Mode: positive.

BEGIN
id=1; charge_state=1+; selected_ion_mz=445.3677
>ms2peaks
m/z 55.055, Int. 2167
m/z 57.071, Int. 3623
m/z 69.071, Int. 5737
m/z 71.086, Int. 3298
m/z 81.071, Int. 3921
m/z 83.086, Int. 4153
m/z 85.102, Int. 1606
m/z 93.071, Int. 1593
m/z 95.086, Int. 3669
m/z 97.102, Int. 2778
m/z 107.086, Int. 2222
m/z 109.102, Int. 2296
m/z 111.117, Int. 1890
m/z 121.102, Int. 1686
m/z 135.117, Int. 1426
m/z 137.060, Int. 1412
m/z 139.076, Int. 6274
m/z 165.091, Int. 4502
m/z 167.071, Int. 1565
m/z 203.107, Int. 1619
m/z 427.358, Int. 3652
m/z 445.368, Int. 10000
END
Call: The ion is C29H49O3+. Observed at 7.3 min.
Annotated peaks: 445.368 precursor | 427.358 C29H47O2+ loss of H2O | 203.107 C13H15O2+ | 167.071 C9H11O3+ | 165.091 C10H13O2+ | 139.076 C8H11O2+ | 137.060 C8H9O2+ | 135.117 C10H15+ | 121.102 C9H13+ | 111.117 C8H15+ | 109.102 C8H13+ | 107.086 C8H11+ | 97.102 C7H13+ | 95.086 C7H11+ | 93.071 C7H9+ | 85.102 C6H13+ | 83.086 C6H11+ | 81.071 C6H9+ | 71.086 C5H11+ | 69.071 C5H9+ | 57.071 C4H9+ | 55.055 C4H7+
Structure candidates for C29H48O3 [M+H]+, most likely first: 6% CC(=CC(=O)c1c(C)c(O)c(C)c(C)c1O)CCCC(C)CCCC(C)CCCC(C)C | 3% CC(=CCC1=C(C)C(=O)C2(C)OC2(C)C1=O)CCCC(C)CCCC(C)CCCC(C)C | 3% Cc1c(C)c2c(c(C=O)c1O)CCC(C)(CCCC(C)CCCC(C)CCCC(C)C)O2 | 3% Cc1cc2c(c(C)c1O)C(=O)CC(C)(CCCC(C)CCCC(C)CCCCC(C)C)O2 (in silico) | 85% not listed

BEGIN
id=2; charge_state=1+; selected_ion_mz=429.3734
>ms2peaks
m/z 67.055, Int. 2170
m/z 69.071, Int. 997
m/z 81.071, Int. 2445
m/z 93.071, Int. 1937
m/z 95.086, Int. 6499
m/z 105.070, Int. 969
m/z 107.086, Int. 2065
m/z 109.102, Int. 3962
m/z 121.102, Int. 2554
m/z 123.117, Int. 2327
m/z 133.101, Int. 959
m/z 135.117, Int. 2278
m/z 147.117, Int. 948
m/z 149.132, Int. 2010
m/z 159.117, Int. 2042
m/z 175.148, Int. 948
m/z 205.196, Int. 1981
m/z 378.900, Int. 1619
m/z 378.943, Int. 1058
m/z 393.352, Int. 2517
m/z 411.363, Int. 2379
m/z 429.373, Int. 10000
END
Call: Likely formula C29H48O2 ([M+H]+, ion C29H49O2+). Observed at 7.3 min.
Annotated peaks: 429.373 precursor | 411.363 C29H47O+ loss of H2O | 393.352 C29H45+ loss of 2 H2O | 205.196 C15H25+ | 175.148 C13H19+ | 159.117 C12H15+ | 149.132 C11H17+ | 147.117 C11H15+ | 135.117 C10H15+ | 133.101 C10H13+ | 123.117 C9H15+ | 121.102 C9H13+ | 109.102 C8H13+ | 107.086 C8H11+ | 105.070 C8H9+ | 95.086 C7H11+ | 93.071 C7H9+ | 81.071 C6H9+ | 69.071 C5H9+ | 67.055 C5H7+
Structure candidates for C29H48O2 [M+H]+, most likely first: 4% CC(CCC(C)(O)C1CC1)C1CCC2C3CC=C4CC(C)(O)CCC4(C)C3CCC12C | 4% CC1OC(=O)CC2C1(C)CCC1C2(C)CCC2(C)C3CC(C)(C)CCC3(C)CCC12C | 3% CC1(C)CCCC2(C)C1CCC1(C)C2CCC2C3(C)CCC(=O)C(C)(O)C3CCC21C | 89% not listed

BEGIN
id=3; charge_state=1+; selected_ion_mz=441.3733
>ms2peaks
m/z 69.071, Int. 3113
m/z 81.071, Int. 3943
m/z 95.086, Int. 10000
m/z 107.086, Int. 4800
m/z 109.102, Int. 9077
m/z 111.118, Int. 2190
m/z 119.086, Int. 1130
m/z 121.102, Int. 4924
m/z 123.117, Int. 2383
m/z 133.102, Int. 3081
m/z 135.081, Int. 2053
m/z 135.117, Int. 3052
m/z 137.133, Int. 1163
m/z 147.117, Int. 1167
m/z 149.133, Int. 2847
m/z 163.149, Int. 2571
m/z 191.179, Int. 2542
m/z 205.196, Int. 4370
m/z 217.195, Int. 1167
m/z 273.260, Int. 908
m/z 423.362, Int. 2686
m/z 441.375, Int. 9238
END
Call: The ion is C30H49O2+. Likely class: Prenol lipids. Observed at 7.2 min.
Annotated peaks: 441.375 precursor | 423.362 C30H47O+ loss of H2O | 217.195 C16H25+ | 205.196 C15H25+ | 191.179 C14H23+ | 163.149 C12H19+ | 149.133 C11H17+ | 147.117 C11H15+ | 137.133 C10H17+ | 135.117 C10H15+ | 135.081 C9H11O+ | 133.102 C10H13+ | 123.117 C9H15+ | 121.102 C9H13+ | 119.086 C9H11+ | 111.118 C8H15+ | 109.102 C8H13+ | 107.086 C8H11+ | 95.086 C7H11+ | 81.071 C6H9+ | 69.071 C5H9+

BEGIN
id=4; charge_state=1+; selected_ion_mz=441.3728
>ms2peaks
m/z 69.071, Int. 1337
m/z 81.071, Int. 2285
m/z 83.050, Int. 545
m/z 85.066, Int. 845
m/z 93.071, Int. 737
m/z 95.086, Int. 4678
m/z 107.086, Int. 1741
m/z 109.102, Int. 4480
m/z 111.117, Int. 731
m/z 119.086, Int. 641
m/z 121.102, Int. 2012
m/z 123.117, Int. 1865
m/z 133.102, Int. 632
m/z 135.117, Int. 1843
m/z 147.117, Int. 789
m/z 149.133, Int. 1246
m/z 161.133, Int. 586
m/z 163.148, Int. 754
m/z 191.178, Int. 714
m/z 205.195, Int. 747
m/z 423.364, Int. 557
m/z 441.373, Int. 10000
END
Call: The ion is C30H49O2+. Likely class: Prenol lipids. Observed at 7.3 min.
Annotated peaks: 441.373 precursor | 423.364 C30H47O+ loss of H2O | 205.195 C15H25+ | 163.148 C12H19+ | 161.133 C12H17+ | 149.133 C11H17+ | 147.117 C11H15+ | 135.117 C10H15+ | 133.102 C10H13+ | 123.117 C9H15+ | 121.102 C9H13+ | 119.086 C9H11+ | 111.117 C8H15+ | 109.102 C8H13+ | 107.086 C8H11+ | 95.086 C7H11+ | 93.071 C7H9+ | 85.066 C5H9O+ | 83.050 C5H7O+ | 81.071 C6H9+ | 69.071 C5H9+

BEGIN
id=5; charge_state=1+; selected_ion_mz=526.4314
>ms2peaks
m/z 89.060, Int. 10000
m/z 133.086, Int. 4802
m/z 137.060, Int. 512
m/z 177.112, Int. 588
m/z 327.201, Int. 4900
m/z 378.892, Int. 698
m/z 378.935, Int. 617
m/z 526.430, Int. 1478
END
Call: Likely formula C27H56O8 ([M+NH4]+, ion C27H60NO8+). Likely class: Organooxygen compounds. Observed at 7.2 min.
Annotated peaks: 526.430 precursor | 327.201 C14H31O8+ | 137.060 C8H9O2+
Structure candidates for C27H56O8 [M+NH4]+, most likely first: 19% CCCCCCCCCCCCCOCCOCCOCCOCCOCCOCCOCCO | 10% CCCCCCCCCCCC(C)OCCOCCOCCOCCOCCOCCOCCO (in silico) | 71% not listed

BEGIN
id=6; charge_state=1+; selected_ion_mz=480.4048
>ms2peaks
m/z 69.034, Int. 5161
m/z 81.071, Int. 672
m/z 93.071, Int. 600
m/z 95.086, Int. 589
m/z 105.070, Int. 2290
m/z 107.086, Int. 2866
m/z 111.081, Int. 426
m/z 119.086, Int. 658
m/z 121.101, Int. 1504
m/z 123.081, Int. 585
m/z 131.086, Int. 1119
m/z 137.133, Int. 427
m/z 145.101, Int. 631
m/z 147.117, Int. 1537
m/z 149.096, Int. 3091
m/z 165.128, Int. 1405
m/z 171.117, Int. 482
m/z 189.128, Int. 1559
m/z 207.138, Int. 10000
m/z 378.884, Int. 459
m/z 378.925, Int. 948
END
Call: Likely formula C29H50O4 ([M+NH4]+, ion C29H54NO4+). Observed at 7.3 min.
Annotated peaks: 207.138 C13H19O2+ | 189.128 C13H17O+ | 171.117 C13H15+ | 165.128 C11H17O+ | 149.096 C10H13O+ | 147.117 C11H15+ | 145.101 C11H13+ | 137.133 C10H17+ | 131.086 C10H11+ | 123.081 C8H11O+ | 121.101 C9H13+ | 119.086 C9H11+ | 111.081 C7H11O+ | 107.086 C8H11+ | 105.070 C8H9+ | 95.086 C7H11+ | 93.071 C7H9+ | 81.071 C6H9+ | 69.034 C4H5O+
Structure candidates for C29H50O4 [M+NH4]+, most likely first: 14% CCCCCCCCCCCCCCCC(=O)OC1CC(C)(C)C2(C=CC(C)=O)OC2(C)C1 (in silico) | 86% not listed

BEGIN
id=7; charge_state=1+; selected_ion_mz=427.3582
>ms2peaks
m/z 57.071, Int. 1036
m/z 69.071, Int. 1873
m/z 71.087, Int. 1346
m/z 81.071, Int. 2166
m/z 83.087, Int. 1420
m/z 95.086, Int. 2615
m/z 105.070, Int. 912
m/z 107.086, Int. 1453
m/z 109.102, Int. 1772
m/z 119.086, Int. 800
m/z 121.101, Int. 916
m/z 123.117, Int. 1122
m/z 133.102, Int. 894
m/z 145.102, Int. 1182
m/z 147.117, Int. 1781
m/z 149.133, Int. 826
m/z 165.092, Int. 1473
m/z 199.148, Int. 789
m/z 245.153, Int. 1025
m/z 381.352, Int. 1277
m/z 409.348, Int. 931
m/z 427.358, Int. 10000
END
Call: The ion is C29H47O2+. Observed at 7.2 min.
Annotated peaks: 427.358 precursor | 409.348 C29H45O+ loss of H2O | 381.352 C28H45+ loss of CH2O2 | 199.148 C15H19+ | 165.092 C10H13O2+ | 149.133 C11H17+ | 147.117 C11H15+ | 145.102 C11H13+ | 133.102 C10H13+ | 123.117 C9H15+ | 121.101 C9H13+ | 119.086 C9H11+ | 109.102 C8H13+ | 107.086 C8H11+ | 105.070 C8H9+ | 95.086 C7H11+ | 83.087 C6H11+ | 81.071 C6H9+ | 71.087 C5H11+ | 69.071 C5H9+ | 57.071 C4H9+

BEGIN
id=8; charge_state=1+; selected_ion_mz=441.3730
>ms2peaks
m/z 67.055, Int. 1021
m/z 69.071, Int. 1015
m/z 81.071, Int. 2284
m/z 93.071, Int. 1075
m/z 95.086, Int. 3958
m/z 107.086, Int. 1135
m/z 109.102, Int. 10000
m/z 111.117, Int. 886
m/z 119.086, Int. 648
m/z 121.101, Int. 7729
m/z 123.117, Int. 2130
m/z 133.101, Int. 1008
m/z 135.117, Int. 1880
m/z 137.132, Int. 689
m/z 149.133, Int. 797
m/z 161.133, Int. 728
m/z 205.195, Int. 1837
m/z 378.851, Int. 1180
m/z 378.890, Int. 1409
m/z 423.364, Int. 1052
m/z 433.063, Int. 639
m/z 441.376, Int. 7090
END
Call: The ion is C30H49O2+. Likely class: Prenol lipids. Observed at 7.2 min.
Annotated peaks: 441.376 precursor | 423.364 C30H47O+ loss of H2O | 205.195 C15H25+ | 161.133 C12H17+ | 149.133 C11H17+ | 137.132 C10H17+ | 135.117 C10H15+ | 133.101 C10H13+ | 123.117 C9H15+ | 121.101 C9H13+ | 119.086 C9H11+ | 111.117 C8H15+ | 109.102 C8H13+ | 107.086 C8H11+ | 95.086 C7H11+ | 93.071 C7H9+ | 81.071 C6H9+ | 69.071 C5H9+ | 67.055 C5H7+

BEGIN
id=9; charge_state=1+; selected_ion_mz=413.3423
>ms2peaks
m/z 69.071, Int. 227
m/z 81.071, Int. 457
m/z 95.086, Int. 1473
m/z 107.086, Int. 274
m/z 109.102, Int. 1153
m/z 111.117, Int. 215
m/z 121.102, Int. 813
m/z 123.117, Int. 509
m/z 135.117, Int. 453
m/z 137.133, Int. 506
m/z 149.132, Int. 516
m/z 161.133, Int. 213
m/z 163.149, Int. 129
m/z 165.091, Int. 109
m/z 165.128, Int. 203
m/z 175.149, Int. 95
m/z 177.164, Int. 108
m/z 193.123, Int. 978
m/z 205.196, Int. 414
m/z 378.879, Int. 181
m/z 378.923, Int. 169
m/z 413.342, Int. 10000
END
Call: The ion is C28H45O2+. Observed at 7.2 min.
Annotated peaks: 413.342 precursor | 205.196 C15H25+ | 193.123 C12H17O2+ | 177.164 C13H21+ | 175.149 C13H19+ | 165.128 C11H17O+ | 165.091 C10H13O2+ | 163.149 C12H19+ | 161.133 C12H17+ | 149.132 C11H17+ | 137.133 C10H17+ | 135.117 C10H15+ | 123.117 C9H15+ | 121.102 C9H13+ | 111.117 C8H15+ | 109.102 C8H13+ | 107.086 C8H11+ | 95.086 C7H11+ | 81.071 C6H9+ | 69.071 C5H9+

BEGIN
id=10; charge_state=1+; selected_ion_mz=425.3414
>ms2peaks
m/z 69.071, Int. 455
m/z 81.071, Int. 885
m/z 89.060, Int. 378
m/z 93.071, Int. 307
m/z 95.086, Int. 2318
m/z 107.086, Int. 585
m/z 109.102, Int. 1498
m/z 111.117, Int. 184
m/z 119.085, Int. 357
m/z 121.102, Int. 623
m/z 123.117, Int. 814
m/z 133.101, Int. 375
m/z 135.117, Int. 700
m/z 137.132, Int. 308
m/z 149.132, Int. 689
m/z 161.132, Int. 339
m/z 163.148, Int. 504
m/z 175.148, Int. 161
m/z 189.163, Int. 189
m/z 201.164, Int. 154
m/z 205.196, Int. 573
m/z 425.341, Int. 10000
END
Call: The ion is C29H45O2+. Observed at 7.3 min.
Annotated peaks: 425.341 precursor | 205.196 C15H25+ | 201.164 C15H21+ | 175.148 C13H19+ | 163.148 C12H19+ | 149.132 C11H17+ | 137.132 C10H17+ | 135.117 C10H15+ | 133.101 C10H13+ | 123.117 C9H15+ | 121.102 C9H13+ | 119.085 C9H11+ | 111.117 C8H15+ | 109.102 C8H13+ | 107.086 C8H11+ | 95.086 C7H11+ | 93.071 C7H9+ | 81.071 C6H9+ | 69.071 C5H9+

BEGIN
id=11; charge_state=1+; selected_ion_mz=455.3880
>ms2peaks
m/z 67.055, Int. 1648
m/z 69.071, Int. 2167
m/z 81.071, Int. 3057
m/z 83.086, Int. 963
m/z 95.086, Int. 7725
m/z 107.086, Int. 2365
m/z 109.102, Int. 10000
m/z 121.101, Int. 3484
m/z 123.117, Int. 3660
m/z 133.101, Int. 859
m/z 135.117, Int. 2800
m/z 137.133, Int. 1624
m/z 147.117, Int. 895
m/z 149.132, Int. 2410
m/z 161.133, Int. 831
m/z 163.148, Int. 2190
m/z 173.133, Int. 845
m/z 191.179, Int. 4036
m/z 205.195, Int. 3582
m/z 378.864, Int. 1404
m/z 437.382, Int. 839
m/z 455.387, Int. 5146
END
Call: The ion is C31H51O2+. Likely class: Prenol lipids. Observed at 7.2 min.
Annotated peaks: 455.387 precursor | 205.195 C15H25+ | 191.179 C14H23+ | 173.133 C13H17+ | 163.148 C12H19+ | 161.133 C12H17+ | 149.132 C11H17+ | 147.117 C11H15+ | 137.133 C10H17+ | 135.117 C10H15+ | 133.101 C10H13+ | 123.117 C9H15+ | 121.101 C9H13+ | 109.102 C8H13+ | 107.086 C8H11+ | 95.086 C7H11+ | 83.086 C6H11+ | 81.071 C6H9+ | 69.071 C5H9+ | 67.055 C5H7+

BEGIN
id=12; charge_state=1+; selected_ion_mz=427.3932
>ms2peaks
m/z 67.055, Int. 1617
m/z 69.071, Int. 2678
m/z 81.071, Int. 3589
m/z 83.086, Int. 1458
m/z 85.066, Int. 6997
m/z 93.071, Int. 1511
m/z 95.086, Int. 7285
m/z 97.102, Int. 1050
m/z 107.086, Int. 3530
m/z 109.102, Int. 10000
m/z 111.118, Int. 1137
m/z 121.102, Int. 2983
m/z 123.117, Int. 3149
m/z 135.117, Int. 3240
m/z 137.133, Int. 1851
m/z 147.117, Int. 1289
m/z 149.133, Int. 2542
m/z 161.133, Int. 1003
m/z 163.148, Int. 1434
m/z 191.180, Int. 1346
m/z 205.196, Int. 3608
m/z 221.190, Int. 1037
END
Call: Likely formula C30H50O ([M+H]+, ion C30H51O+). Likely class: Prenol lipids. Observed at 7.3 min.
Annotated peaks: 221.190 C15H25O+ | 205.196 C15H25+ | 191.180 C14H23+ | 163.148 C12H19+ | 161.133 C12H17+ | 149.133 C11H17+ | 147.117 C11H15+ | 137.133 C10H17+ | 135.117 C10H15+ | 123.117 C9H15+ | 121.102 C9H13+ | 111.118 C8H15+ | 109.102 C8H13+ | 107.086 C8H11+ | 97.102 C7H13+ | 95.086 C7H11+ | 93.071 C7H9+ | 85.066 C5H9O+ | 83.086 C6H11+ | 81.071 C6H9+ | 69.071 C5H9+ | 67.055 C5H7+
Structure candidates for C30H50O [M+H]+, most likely first: 33% Friedelin, CC1C(=O)CCC2C1(C)CCC1C2(C)CCC2(C)C3CC(C)(C)CCC3(C)CCC12C | 8% Germanicol, CC1(C)C=C2C3CCC4C5(C)CCC(O)C(C)(C)C5CCC4(C)C3(C)CCC2(C)CC1 | 5% CC1C(=O)CCC2C1(C)CCC1(C)C3(C)CCC4(C)CCC(C)(C)CC4C3CCC21C | 3% CC1CC(C)(C)CC2C1CCC1(C)C3CCC4(C)C(C)C(=O)CCC4C3(C)CCC21C | 51% not listed

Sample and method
Organism: Euonymus indicus
Acquired on: Q Exactive
Method: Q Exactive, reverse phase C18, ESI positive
Extract: ethyl acetate (100%)
Material: leaves
Study: sdiv ecometabolomics toydataset
MassIVE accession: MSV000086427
